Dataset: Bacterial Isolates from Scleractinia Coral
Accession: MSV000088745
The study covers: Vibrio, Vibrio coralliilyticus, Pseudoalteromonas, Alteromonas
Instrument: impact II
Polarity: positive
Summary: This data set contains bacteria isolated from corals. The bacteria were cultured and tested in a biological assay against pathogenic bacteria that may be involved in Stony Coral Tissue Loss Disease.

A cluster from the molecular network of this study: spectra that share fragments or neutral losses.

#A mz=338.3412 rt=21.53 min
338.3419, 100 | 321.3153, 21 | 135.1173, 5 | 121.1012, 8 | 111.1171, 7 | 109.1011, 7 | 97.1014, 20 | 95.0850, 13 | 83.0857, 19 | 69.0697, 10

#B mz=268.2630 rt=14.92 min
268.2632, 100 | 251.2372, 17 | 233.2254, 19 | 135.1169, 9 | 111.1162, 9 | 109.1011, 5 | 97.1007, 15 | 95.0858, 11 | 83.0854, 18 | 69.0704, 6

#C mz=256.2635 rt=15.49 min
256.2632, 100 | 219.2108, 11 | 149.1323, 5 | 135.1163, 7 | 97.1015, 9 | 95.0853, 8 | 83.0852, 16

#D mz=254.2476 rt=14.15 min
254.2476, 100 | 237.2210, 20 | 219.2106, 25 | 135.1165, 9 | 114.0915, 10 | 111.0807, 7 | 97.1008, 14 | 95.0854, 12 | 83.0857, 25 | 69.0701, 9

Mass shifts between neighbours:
A = B +C5H10 (70.0782)
B = D +CH2 (14.0154)
C = D +H2 (2.0159)

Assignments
A: [M+H]+ of C22H43NO. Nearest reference: FA 22:1 amide; the fit is partial. Double-bond position and branching are not determined.
B: Fragments: 251.2372 C17H31O+, 233.2254 C17H29+, 97.1007 C7H13+, 83.0854 C6H11+. The ion is C17H34NO+. Confidence 0.98.
D: The ion is C16H32NO+.
C: The ion is C16H34NO+.
